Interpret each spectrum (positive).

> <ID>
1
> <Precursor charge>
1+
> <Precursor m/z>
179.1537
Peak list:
m/z = 82.9957 | ab = 75
m/z = 91.0604 | ab = 80
m/z = 94.0655 | ab = 145 | assignment = C6H8N+ (loss of C5H11N)
m/z = 95.0654 | ab = 87
m/z = 107.0636 | ab = 81
m/z = 107.0865 | ab = 91 | assignment = C8H11+ (loss of C3H8N2)
m/z = 108.0616 | ab = 79
m/z = 109.0765 | ab = 97 | assignment = C6H9N2+ (loss of C5H10)
m/z = 111.0902 | ab = 144 | assignment = C6H11N2+ (loss of C5H8)
m/z = 120.0668 | ab = 134
m/z = 121.0749 | ab = 999 | assignment = C7H9N2+ (loss of C4H10)
m/z = 122.0805 | ab = 230
m/z = 123.0881 | ab = 72
m/z = 127.0571 | ab = 77
m/z = 135.0918 | ab = 287 | assignment = C8H11N2+ (loss of C3H8)
m/z = 136.1003 | ab = 410
m/z = 137.1073 | ab = 461 | assignment = C8H13N2+ (loss of C3H6)
m/z = 141.0166 | ab = 75
m/z = 142.0642 | ab = 72
m/z = 147.0920 | ab = 120
m/z = 148.1069 | ab = 101
m/z = 149.1090 | ab = 163 | assignment = C9H13N2+ (loss of C2H6)
m/z = 151.0865 | ab = 231
m/z = 163.1254 | ab = 88
m/z = 164.1301 | ab = 163
m/z = 166.1105 | ab = 77
m/z = 177.1362 | ab = 108
m/z = 179.1533 | ab = 495 | assignment = precursor
-> Ion C11H19N2+, likely [M+H]+ of C11H18N2; structure open. It comes off at 5.5 min.

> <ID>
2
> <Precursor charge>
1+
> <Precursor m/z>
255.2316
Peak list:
m/z = 81.0699 | ab = 350 | assignment = C6H9+ (loss of C10H22O2)
m/z = 83.0849 | ab = 371 | assignment = C6H11+ (loss of C10H20O2)
m/z = 91.0547 | ab = 337 | assignment = C7H7+ (loss of C9H24O2)
m/z = 92.0585 | ab = 169
m/z = 93.0701 | ab = 528 | assignment = C7H9+ (loss of C9H22O2)
m/z = 95.0854 | ab = 633 | assignment = C7H11+ (loss of C9H20O2)
m/z = 97.0659 | ab = 357 | assignment = C6H9O+ (loss of C10H22O)
m/z = 97.1014 | ab = 414 | assignment = C7H13+ (loss of C9H18O2)
m/z = 105.0710 | ab = 244 | assignment = C8H9+ (loss of C8H22O2)
m/z = 107.0866 | ab = 999 | assignment = C8H11+ (loss of C8H20O2)
m/z = 108.0878 | ab = 130
m/z = 109.1019 | ab = 547 | assignment = C8H13+ (loss of C8H18O2)
m/z = 110.1033 | ab = 134
m/z = 111.0798 | ab = 384 | assignment = C7H11O+ (loss of C9H20O)
m/z = 111.1176 | ab = 178 | assignment = C8H15+ (loss of C8H16O2)
m/z = 119.9558 | ab = 109
m/z = 121.1018 | ab = 719 | assignment = C9H13+ (loss of C7H18O2)
m/z = 125.0963 | ab = 383 | assignment = C8H13O+ (loss of C8H18O)
m/z = 129.0898 | ab = 127 | assignment = C7H13O2+ (loss of C9H18)
m/z = 133.1023 | ab = 125 | assignment = C10H13+ (loss of C6H18O2)
m/z = 135.1162 | ab = 379 | assignment = C10H15+ (loss of C6H16O2)
m/z = 139.1116 | ab = 240 | assignment = C9H15O+ (loss of C7H16O)
m/z = 149.1324 | ab = 270
m/z = 153.1245 | ab = 188
m/z = 163.1497 | ab = 134
m/z = 167.1451 | ab = 112 | assignment = C11H19O+ (loss of C5H12O)
m/z = 177.1602 | ab = 201
m/z = 219.2095 | ab = 215 | assignment = C16H27+ (loss of 2 H2O)
-> The ion is C16H31O2+. It comes off at 6.5 min.

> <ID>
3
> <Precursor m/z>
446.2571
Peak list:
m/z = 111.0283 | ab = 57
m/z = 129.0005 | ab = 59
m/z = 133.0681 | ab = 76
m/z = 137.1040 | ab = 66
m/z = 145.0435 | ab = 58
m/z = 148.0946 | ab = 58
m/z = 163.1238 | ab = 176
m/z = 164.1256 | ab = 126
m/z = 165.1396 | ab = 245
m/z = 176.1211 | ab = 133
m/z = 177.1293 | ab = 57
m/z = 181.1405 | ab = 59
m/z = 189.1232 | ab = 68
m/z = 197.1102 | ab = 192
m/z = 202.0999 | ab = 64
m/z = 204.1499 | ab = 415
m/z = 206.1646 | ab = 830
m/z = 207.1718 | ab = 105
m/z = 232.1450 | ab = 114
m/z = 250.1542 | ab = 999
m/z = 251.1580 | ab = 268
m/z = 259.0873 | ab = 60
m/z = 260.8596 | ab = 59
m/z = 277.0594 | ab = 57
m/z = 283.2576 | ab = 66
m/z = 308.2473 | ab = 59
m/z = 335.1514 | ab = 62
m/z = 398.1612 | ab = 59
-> No annotation. It comes off at 7.2 min.

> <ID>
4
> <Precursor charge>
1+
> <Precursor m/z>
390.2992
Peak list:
m/z = 95.0856 | ab = 35 | assignment = C7H11+
m/z = 103.0545 | ab = 87 | assignment = C8H7+
m/z = 120.0808 | ab = 999 | assignment = C8H10N+
m/z = 121.0843 | ab = 108
m/z = 131.0494 | ab = 31 | assignment = C9H7O+
m/z = 149.0579 | ab = 41 | assignment = C9H9O2+
m/z = 166.0858 | ab = 256 | assignment = C9H12NO2+
m/z = 167.0894 | ab = 34
-> Level 2: Phe-C15:0 | C24H39NO3 | [M+H]+ | CCCCCCCCCCCCCCC(=O)NC(Cc1ccccc1)C(=O)O Chain isomers are possible. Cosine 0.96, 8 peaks. It comes off at 8.1 min.

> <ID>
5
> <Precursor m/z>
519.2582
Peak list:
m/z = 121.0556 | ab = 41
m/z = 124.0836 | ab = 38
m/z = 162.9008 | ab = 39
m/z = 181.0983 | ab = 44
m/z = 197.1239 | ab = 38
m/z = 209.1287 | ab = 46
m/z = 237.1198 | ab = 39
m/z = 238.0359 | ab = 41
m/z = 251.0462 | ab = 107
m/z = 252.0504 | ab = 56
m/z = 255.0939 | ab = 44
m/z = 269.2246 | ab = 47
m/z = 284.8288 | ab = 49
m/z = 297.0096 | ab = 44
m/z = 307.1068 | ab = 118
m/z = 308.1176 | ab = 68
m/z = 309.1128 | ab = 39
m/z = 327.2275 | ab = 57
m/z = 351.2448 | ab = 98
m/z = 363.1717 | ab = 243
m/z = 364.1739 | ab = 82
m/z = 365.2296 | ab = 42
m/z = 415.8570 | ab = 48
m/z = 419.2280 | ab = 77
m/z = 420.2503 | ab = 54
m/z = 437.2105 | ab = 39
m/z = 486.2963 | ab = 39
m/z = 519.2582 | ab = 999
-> Unknown. It comes off at 8.2 min.

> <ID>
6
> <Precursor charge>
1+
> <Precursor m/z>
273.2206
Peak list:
m/z = 77.0384 | ab = 153 | assignment = C6H5+ (loss of C13H24O)
m/z = 97.0641 | ab = 433 | assignment = C6H9O+ (loss of C13H20)
m/z = 105.0690 | ab = 171 | assignment = C8H9+ (loss of C11H20O)
m/z = 107.0856 | ab = 229 | assignment = C8H11+ (loss of C11H18O)
m/z = 109.1016 | ab = 190 | assignment = C8H13+ (loss of C11H16O)
m/z = 111.0809 | ab = 256 | assignment = C7H11O+ (loss of C12H18)
m/z = 119.0850 | ab = 168 | assignment = C9H11+ (loss of C10H18O)
m/z = 121.0646 | ab = 159 | assignment = C8H9O+ (loss of C11H20)
m/z = 123.0791 | ab = 275 | assignment = C8H11O+ (loss of C11H18)
m/z = 129.0727 | ab = 114
m/z = 131.0868 | ab = 147 | assignment = C10H11+ (loss of C9H18O)
m/z = 135.0793 | ab = 185 | assignment = C9H11O+ (loss of C10H18)
m/z = 145.1007 | ab = 315 | assignment = C11H13+ (loss of C8H16O)
m/z = 146.1009 | ab = 163
m/z = 147.1152 | ab = 145 | assignment = C11H15+ (loss of C8H14O)
m/z = 159.1156 | ab = 182 | assignment = C12H15+ (loss of C7H14O)
m/z = 161.0954 | ab = 197 | assignment = C11H13O+ (loss of C8H16)
m/z = 162.1044 | ab = 167
m/z = 163.1105 | ab = 524 | assignment = C11H15O+ (loss of C8H14)
m/z = 171.1181 | ab = 128 | assignment = C13H15+ (loss of C6H14O)
m/z = 175.1118 | ab = 149 | assignment = C12H15O+ (loss of C7H14)
m/z = 188.1183 | ab = 133
m/z = 189.1257 | ab = 174 | assignment = C13H17O+ (loss of C6H12)
m/z = 189.1631 | ab = 189 | assignment = C14H21+ (loss of C5H8O)
m/z = 201.1622 | ab = 262 | assignment = C15H21+ (loss of C4H8O)
m/z = 255.2108 | ab = 114 | assignment = C19H27+ (loss of H2O)
m/z = 258.1967 | ab = 271
m/z = 273.2197 | ab = 999 | assignment = precursor
-> The ion is C19H29O+. It comes off at 8.3 min.

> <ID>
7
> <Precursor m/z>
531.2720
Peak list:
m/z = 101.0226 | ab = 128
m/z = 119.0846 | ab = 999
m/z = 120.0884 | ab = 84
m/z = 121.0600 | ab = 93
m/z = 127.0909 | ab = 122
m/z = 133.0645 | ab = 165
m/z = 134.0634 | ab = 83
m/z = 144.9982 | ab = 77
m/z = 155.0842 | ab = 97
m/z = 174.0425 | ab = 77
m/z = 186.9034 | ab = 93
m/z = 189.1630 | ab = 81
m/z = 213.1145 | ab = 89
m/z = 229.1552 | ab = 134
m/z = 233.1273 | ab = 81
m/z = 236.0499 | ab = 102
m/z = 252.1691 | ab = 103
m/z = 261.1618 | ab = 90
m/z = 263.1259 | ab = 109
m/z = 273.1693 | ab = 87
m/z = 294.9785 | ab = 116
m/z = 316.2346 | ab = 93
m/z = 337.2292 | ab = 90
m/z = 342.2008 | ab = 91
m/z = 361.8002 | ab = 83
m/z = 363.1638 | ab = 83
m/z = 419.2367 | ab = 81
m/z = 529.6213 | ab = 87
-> No annotation. It comes off at 8.3 min.

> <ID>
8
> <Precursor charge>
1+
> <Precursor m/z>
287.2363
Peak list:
m/z = 95.0862 | ab = 188 | assignment = C7H11+ (loss of C13H20O)
m/z = 105.0706 | ab = 188 | assignment = C8H9+ (loss of C12H22O)
m/z = 107.0853 | ab = 245 | assignment = C8H11+ (loss of C12H20O)
m/z = 109.1023 | ab = 230 | assignment = C8H13+ (loss of C12H18O)
m/z = 119.0843 | ab = 303 | assignment = C9H11+ (loss of C11H20O)
m/z = 121.1013 | ab = 310 | assignment = C9H13+ (loss of C11H18O)
m/z = 123.0818 | ab = 147 | assignment = C8H11O+ (loss of C12H20)
m/z = 123.1169 | ab = 152 | assignment = C9H15+ (loss of C11H16O)
m/z = 125.0972 | ab = 182 | assignment = C8H13O+ (loss of C12H18)
m/z = 135.0798 | ab = 477 | assignment = C9H11O+ (loss of C11H20)
m/z = 135.1167 | ab = 177 | assignment = C10H15+ (loss of C10H16O)
m/z = 145.1000 | ab = 151 | assignment = C11H13+ (loss of C9H18O)
m/z = 149.1006 | ab = 142
m/z = 156.0936 | ab = 139
m/z = 157.1010 | ab = 197 | assignment = C12H13+ (loss of C8H18O)
m/z = 159.1169 | ab = 330 | assignment = C12H15+ (loss of C8H16O)
m/z = 161.0959 | ab = 180 | assignment = C11H13O+ (loss of C9H18)
m/z = 161.1318 | ab = 300 | assignment = C12H17+ (loss of C8H14O)
m/z = 163.1134 | ab = 191 | assignment = C11H15O+ (loss of C9H16)
m/z = 165.1272 | ab = 287 | assignment = C11H17O+ (loss of C9H14)
m/z = 171.1162 | ab = 189 | assignment = C13H15+ (loss of C7H16O)
m/z = 173.1321 | ab = 133 | assignment = C13H17+ (loss of C7H14O)
m/z = 185.1316 | ab = 134 | assignment = C14H17+ (loss of C6H14O)
m/z = 189.1639 | ab = 134 | assignment = C14H21+ (loss of C6H10O)
m/z = 199.1459 | ab = 160 | assignment = C15H19+ (loss of C5H12O)
m/z = 269.2246 | ab = 168 | assignment = C20H29+ (loss of H2O)
m/z = 285.2201 | ab = 370
m/z = 287.2361 | ab = 999 | assignment = precursor
-> The ion is C20H31O+. It comes off at 8.4 min.

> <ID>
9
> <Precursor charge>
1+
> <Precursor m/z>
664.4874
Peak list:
m/z = 80.0541 | ab = 72
m/z = 82.0728 | ab = 71
m/z = 109.1004 | ab = 69 | assignment = C8H13+
m/z = 111.1141 | ab = 53
m/z = 123.1184 | ab = 70 | assignment = C9H15+
m/z = 155.0096 | ab = 55 | assignment = C3H8O5P+
m/z = 162.9184 | ab = 68
m/z = 194.9917 | ab = 65
m/z = 225.2203 | ab = 81 | assignment = C15H29O+
m/z = 247.2122 | ab = 77
m/z = 260.1215 | ab = 54
m/z = 268.2617 | ab = 100 | assignment = C17H34NO+
m/z = 283.2639 | ab = 73 | assignment = C18H35O2+
m/z = 299.2562 | ab = 86 | assignment = C18H35O3+
m/z = 305.2391 | ab = 90
m/z = 311.3081 | ab = 53
m/z = 359.3271 | ab = 53 | assignment = C25H43O+
m/z = 421.2079 | ab = 64
m/z = 506.4311 | ab = 54 | assignment = C28H61NO4P+ (loss of C7H10O4)
m/z = 523.4685 | ab = 999 | assignment = C33H63O4+ (loss of C2H8NO4P)
m/z = 523.5280 | ab = 88
m/z = 524.4705 | ab = 590 | assignment = C32H62NO4+ (loss of C3H9O4P)
m/z = 525.4791 | ab = 139
m/z = 558.0140 | ab = 57
m/z = 559.0475 | ab = 58
m/z = 622.0267 | ab = 704
m/z = 622.0961 | ab = 66
m/z = 623.0258 | ab = 73
-> [M+H]+ of PE 30:0, C35H70NO8P (rule-based lipid annotation). It comes off at 9.3 min.

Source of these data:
Source given for the study: environmental samples
MS platform: maXis
Preparation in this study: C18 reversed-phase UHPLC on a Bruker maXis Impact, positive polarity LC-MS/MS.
Setting: cave
Material: bacterial isolate
Project: Cave Bacteria Metabolic Profiling
